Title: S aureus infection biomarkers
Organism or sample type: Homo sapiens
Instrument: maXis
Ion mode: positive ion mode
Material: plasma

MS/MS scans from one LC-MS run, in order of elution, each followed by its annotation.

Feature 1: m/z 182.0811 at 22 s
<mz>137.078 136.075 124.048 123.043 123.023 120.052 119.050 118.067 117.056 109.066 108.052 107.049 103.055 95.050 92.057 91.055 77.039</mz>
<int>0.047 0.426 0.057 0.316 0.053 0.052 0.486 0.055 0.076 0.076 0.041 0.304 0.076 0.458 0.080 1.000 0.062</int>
<assignment>"" "C8H10NO+ tyrosine immonium" "" "C7H7O2+ (loss of C2H5NO)" "" "" "C8H7O+ (loss of CH5NO2)" "" "" "C7H9O+ from *Cc1ccc(O)cc1" "" "C7H7O+ hydroxybenzyl" "" "C6H7O+ from *c1ccc(O)cc1" "" "" "C6H5+ phenyl"</assignment>
Result: Neutral formula C9H11NO3 ([M+H]+); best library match Tyrosine, SMILES NC(Cc1ccc(O)cc1)C(=O)O.

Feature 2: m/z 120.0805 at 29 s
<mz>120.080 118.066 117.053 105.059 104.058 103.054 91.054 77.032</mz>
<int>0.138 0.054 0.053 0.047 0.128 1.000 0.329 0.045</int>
<assignment>"precursor" "" "" "" "" "C8H7+ (loss of NH3)" "C7H7+ (loss of CH3N)" ""</assignment>
Result: Composition C8H10N+; not identified further.

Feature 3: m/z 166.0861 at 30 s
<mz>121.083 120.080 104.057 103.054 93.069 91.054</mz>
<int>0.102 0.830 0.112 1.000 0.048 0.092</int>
<assignment>"" "C8H10N+ (loss of CH2O2)" "" "C8H7+ (loss of CH5NO2)" "C7H9+ (loss of C2H3NO2)" "C7H7+ (loss of C2H5NO2)"</assignment>
Result: Composition C9H12NO2+; not identified further.

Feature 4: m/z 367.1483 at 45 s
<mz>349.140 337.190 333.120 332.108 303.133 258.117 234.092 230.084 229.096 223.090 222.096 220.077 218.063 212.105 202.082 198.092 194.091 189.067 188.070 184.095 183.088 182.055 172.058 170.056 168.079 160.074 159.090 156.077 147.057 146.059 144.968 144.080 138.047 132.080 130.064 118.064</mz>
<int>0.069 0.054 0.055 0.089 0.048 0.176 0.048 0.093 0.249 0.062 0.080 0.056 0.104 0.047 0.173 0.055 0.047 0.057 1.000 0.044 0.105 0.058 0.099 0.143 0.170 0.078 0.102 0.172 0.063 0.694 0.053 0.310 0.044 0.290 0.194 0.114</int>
<assignment>"" "" "" "" "C16H19N2O4+ (loss of CH2O2 + H2O)" "" "" "" "C13H13N2O2+" "" "" "" "" "" "" "C13H12NO+" "" "" "C11H10NO2+" "" "C9H13NO3+•" "" "" "" "C9H12O3+•" "" "" "" "" "C9H8NO+" "" "C10H10N+" "" "C9H10N+" "" "C8H8N+"</assignment>
Result: Formula C17H22N2O7, ion [M+H]+. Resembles 1-beta-D-Glucopyranosyl-L-tryptophan (NC(Cc1cn(C2OC(CO)C(O)C(O)C2O)c2ccccc12)C(=O)O) but not peak for peak; possibly an isomer.

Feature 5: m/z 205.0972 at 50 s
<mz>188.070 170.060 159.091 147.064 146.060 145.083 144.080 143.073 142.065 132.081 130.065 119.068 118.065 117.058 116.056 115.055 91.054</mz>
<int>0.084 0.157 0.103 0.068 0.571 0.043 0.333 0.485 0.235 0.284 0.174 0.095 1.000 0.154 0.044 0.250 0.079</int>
<assignment>"C11H10NO2+ (loss of NH3)" "C11H8NO+ (loss of H2O + NH3)" "C10H11N2+ tryptophan immonium" "" "C9H8NO+ (loss of C2H5NO)" "" "C10H10N+ (loss of CH3NO2)" "C10H9N+•" "C10H8N+ (loss of CH5NO2)" "C9H10N+ from *Cc1c[nH]c2ccccc12" "C9H8N+ indolylmethyl (quinolinium)" "" "C8H8N+ from *c1c[nH]c2ccccc12" "C8H7N+•" "" "C9H7+ (loss of C2H6N2O2)" "C7H7+"</assignment>
Result: Neutral formula C11H12N2O2 ([M+H]+); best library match Tryptophan, SMILES NC(Cc1c[nH]c2ccccc12)C(=O)O.

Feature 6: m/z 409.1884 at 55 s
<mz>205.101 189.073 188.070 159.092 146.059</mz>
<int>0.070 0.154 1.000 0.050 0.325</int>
<assignment>"C16H13+" "" "C11H10NO2+" "C10H11N2+" "C9H8NO+"</assignment>
Result: Composition C22H25N4O4+; not identified further. Class: Indoles and derivatives.
Ranked candidates for C11H12N2O2 [2M+H]+: 0.30 Tryptophan, NC(Cc1c[nH]c2ccccc12)C(=O)O; 0.70 something else

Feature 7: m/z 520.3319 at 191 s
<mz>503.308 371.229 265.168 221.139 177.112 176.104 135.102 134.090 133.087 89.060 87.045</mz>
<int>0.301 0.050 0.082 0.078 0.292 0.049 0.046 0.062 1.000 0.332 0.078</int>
<assignment>"C22H47O12+ (loss of NH3)" "" "" "C10H21O5+" "C8H17O4+" "" "" "" "C6H13O3+" "C4H9O2+" ""</assignment>
Result: Level 3: C22H46O12 | [M+NH4]+ | undecaethylene glycol or isomer | O(CCOCCOCCO)CCOCCOCCOCCOCCOCCOCCOCCO

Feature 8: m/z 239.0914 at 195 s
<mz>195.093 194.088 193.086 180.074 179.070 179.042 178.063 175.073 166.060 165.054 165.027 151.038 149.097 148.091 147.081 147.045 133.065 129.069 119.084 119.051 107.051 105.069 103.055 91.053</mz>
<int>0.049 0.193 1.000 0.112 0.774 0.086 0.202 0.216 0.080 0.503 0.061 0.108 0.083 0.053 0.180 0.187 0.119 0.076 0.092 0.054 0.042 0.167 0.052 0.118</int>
<assignment>"" "" "C11H13O3+ (loss of CH2O2)" "" "C10H11O3+ (loss of C2H4O2)" "" "C10H10O3+•" "" "" "C9H9O3+ (loss of C3H6O2)" "" "C8H7O3+ (loss of C4H8O2)" "C10H13O+ (loss of C2H2O4)" "" "C10H11O+ (loss of C2H4O4)" "" "C9H9O+" "C10H9+" "C9H11+" "" "" "C8H9+" "" "C7H7+"</assignment>
Result: C12H15O5+; most likely C12H14O5 as [M+H]+. No structure assigned.
Ranked candidates for C12H14O5 [M+H]+: 0.40 3-carboxy-4-methyl-5-propylene-2-furanpropanoic acid, CC=Cc1oc(CCC(=O)O)c(C(=O)O)c1C; 0.05 3,4-dimethyl-5-carboxyethyl-2-furanacrylic acid, Cc1c(C=CC(=O)O)oc(CCC(=O)O)c1C; 0.55 something else

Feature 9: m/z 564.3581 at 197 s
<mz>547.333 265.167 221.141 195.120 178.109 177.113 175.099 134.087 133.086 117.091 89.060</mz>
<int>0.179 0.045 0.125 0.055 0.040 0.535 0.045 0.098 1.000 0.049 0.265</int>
<assignment>"C24H51O13+ (loss of NH3)" "" "C13H19NO2+•" "" "" "C8H17O4+" "" "" "C6H13O3+" "C6H13O2+" "C4H9O2+"</assignment>
Result: Level 3: C24H50O13 | [M+NH4]+ | dodecaethylene glycol or isomer | OCCOCCOCCOCCOCCOCCOCCOCCOCCOCCOCCOCCO

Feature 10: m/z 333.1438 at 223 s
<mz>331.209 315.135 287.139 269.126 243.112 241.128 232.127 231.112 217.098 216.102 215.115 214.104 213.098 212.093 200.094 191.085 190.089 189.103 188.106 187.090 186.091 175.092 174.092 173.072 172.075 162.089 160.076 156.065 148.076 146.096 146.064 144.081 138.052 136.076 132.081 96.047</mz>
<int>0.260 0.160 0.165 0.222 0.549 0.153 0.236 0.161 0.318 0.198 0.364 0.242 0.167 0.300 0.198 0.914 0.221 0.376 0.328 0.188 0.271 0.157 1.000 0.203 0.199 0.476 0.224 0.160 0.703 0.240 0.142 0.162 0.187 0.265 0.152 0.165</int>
<assignment>"" "C17H19N2O4+ (loss of H2O)" "C16H19N2O3+ (loss of CH2O2)" "C13H19NO5+•" "C14H15N2O2+ (loss of C3H6O3)" "" "" "C13H15N2O2+" "C12H13N2O2+" "C13H14NO2+" "" "" "C10H15NO4+•" "C13H12N2O+•" "C12H12N2O+•" "C15H11+" "" "C11H13N2O+" "C12H14NO+" "" "C12H12NO+" "" "C11H12NO+" "C10H9N2O+" "C11H10NO+" "" "C10H10NO+" "C7H10NO3+" "C9H10NO+" "C10H12N+" "" "C10H10N+" "" "C8H10NO+" "C9H10N+" ""</assignment>
Result: Ion formula probably C17H21N2O5+.

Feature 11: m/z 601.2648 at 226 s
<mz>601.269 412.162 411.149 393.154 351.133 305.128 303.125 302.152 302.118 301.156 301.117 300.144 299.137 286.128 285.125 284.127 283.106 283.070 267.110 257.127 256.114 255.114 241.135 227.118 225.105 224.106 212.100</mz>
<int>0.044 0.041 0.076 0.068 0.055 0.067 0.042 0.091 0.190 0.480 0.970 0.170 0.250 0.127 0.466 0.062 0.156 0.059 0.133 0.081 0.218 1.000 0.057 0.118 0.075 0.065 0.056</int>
<assignment>"precursor" "" "" "C21H21N4O4+" "C20H19N2O4+" "C19H17N2O2+" "" "" "" "C17H21N2O3+" "C16H17N2O4+" "C14H22NO6+" "C17H19N2O3+" "" "" "C17H18NO3+" "C16H15N2O3+" "C15H11N2O4+" "C11H15N4O4+" "C15H17N2O2+" "C7H18N3O7+" "C15H15N2O2+" "" "C14H15N2O+" "" "C15H14NO+" ""</assignment>
Result: C33H37N4O7+; most likely C33H36N4O7 as [M+H]+. No structure assigned. Class: Tetrapyrroles and derivatives.

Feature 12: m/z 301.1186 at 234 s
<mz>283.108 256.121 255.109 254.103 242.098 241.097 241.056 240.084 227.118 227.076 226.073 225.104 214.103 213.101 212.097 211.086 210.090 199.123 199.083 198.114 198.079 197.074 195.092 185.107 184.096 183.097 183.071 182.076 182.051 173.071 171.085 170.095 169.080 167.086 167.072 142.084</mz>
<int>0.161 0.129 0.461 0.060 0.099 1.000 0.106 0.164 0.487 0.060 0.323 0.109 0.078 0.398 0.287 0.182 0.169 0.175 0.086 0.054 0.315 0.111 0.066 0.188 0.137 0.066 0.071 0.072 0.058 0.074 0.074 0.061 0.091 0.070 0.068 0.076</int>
<assignment>"C16H15N2O3+ (loss of H2O)" "C15H16N2O2+•" "" "" "" "C14H13N2O2+ (loss of C2H4O2)" "" "" "C14H15N2O+ (loss of C2H2O3)" "" "C13H10N2O2+•" "" "" "C13H13N2O+ (loss of C3H4O3)" "" "C13H11N2O+ (loss of C3H6O3)" "C14H12NO+ (loss of C2H5NO3)" "C13H15N2+" "" "" "C12H10N2O+•" "" "C13H11N2+" "C12H13N2+" "" "" "" "" "" "C10H9N2O+" "" "" "" "C13H11+" "" ""</assignment>
Result: C16H17N2O4+; most likely C16H16N2O4 as [M+H]+. No structure assigned.

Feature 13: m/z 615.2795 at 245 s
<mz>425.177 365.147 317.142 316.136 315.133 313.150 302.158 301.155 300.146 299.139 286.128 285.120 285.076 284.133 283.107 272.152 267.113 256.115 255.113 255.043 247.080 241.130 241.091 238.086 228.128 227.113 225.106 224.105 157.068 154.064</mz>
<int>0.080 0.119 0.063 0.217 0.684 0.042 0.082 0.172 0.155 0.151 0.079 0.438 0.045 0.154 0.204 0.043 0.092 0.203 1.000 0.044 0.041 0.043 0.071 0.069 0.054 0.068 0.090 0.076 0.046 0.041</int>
<assignment>"" "" "" "" "C17H19N2O4+" "C13H21N4O5+" "" "C17H21N2O3+" "C17H20N2O3+•" "C17H19N2O3+" "C13H20NO6+" "" "" "" "C16H15N2O3+" "" "C16H15N2O2+" "" "C15H15N2O2+" "" "" "C10H17N4O3+" "C9H13N4O4+" "C15H12NO2+" "" "" "" "" "" "C11H8N+"</assignment>
Result: C34H39N4O7+; most likely C34H38N4O7 as [M+H]+. No structure assigned.

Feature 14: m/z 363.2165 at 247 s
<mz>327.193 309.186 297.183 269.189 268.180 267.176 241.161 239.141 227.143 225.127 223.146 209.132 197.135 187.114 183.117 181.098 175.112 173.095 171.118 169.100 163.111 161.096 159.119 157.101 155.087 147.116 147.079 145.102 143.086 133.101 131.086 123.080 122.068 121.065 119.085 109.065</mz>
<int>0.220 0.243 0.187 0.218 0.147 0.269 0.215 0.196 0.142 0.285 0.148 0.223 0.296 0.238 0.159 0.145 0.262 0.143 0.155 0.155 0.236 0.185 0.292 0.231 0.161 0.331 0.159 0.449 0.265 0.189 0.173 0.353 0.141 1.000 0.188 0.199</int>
<assignment>"" "C21H25O2+ (loss of 3 H2O)" "C20H25O2+ (loss of CH6O3)" "C19H25O+ (loss of C2H6O4)" "" "C19H23O+ (loss of C2H8O4)" "" "" "" "" "" "" "" "" "C14H15+" "" "C12H15O+" "C12H13O+" "" "C13H13+" "C11H15O+" "C11H13O+" "" "C12H13+" "" "C11H15+" "" "C11H13+" "C11H11+" "C10H13+" "C10H11+" "C8H11O+" "" "C8H9O+" "C9H11+" "C7H9O+"</assignment>
Result: Level 3: C21H30O5 | [M+H]+ | Hydrocortisone or isomer | CC12CCC(=O)C=C1CCC1C2C(O)CC2(C)C1CCC2(O)C(=O)CO

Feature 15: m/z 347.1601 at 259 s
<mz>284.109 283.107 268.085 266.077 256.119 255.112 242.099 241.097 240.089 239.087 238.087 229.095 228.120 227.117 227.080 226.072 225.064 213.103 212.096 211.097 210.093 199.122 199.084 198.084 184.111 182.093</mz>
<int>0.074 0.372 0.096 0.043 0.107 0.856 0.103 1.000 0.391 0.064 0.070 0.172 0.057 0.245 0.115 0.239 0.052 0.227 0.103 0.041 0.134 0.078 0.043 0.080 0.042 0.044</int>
<assignment>"" "C16H15N2O3+ (loss of C2H8O2)" "" "" "C12H18NO5+ (loss of C6H5N)" "C15H15N2O2+ (loss of C3H8O3)" "" "C14H13N2O2+" "C14H12N2O2+•" "" "C15H12NO2+" "C10H15NO5+•" "" "C14H15N2O+" "C13H11N2O2+" "C10H12NO5+" "" "C13H13N2O+" "" "" "" "C13H15N2+" "" "" "C13H14N+" ""</assignment>
Result: C18H23N2O5+; most likely C18H22N2O5 as [M+H]+. No structure assigned.

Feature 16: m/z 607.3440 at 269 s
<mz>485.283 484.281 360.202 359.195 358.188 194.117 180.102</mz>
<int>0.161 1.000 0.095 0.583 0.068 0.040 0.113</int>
<assignment>"" "" "" "C20H27N2O4+" "" "C11H16NO2+" "C10H14NO2+"</assignment>
Result: C34H47N4O6+; most likely C34H46N4O6 as [M+H]+. No structure assigned.
Ranked candidates for C34H46N4O6 [M+H]+: 0.10 CCC1=C(C)C(C(C)c2[nH]c(Cc3[nH]c(CC4NC(=O)C(C)=C4CC)c(C)c3CCC(=O)O)c(CCC(=O)O)c2C)NC1=O; 0.03 C=CC1=C(C)C(Cc2[nH]c(CC3N=C(CC4NC(=O)C(C)C4CC)C(C)=C3CCC(=O)O)c(CCC(=O)OC)c2C)NC1=O (in silico); 0.87 something else

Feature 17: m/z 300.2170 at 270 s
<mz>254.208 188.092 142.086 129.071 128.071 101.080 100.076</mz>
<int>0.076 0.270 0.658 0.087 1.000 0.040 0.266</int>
<assignment>"" "C8H14NO4+" "C7H12NO2+" "" "C6H10NO2+" "" "C5H10NO+"</assignment>
Result: C16H30NO4+; most likely C16H29NO4 as [M+H]+. No structure assigned.
Ranked candidates for C16H29NO4 [M+H]+: 0.22 4-(2-ethylhexoxy)-4-oxo-2-pyrrolidin-1-ylbutanoic acid, CCCCC(CC)COC(=O)CC(C(=O)O)N1CCCC1; 0.08 CCCCC(CC)COC(=O)CCN1CCCC1C(=O)O (in silico); 0.70 something else

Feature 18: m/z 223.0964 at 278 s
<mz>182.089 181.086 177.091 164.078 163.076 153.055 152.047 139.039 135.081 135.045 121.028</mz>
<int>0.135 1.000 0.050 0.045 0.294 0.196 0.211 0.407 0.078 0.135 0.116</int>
<assignment>"" "C10H13O3+ (loss of C2H2O)" "C11H13O2+ (loss of CH2O2)" "" "C10H11O2+ (loss of C2H4O2)" "C8H9O3+ (loss of C4H6O)" "C8H8O3+•" "C7H7O3+ (loss of C5H8O)" "C9H11O+ (loss of C3H4O3)" "C8H7O2+ (loss of C4H8O2)" "C7H5O2+"</assignment>
Result: Composition C12H15O4+; not identified further.
Ranked candidates for C12H16O5 [M+H-H2O]+: 0.30 CMPF, CCCc1oc(CCC(=O)O)c(C(=O)O)c1C; 0.70 something else
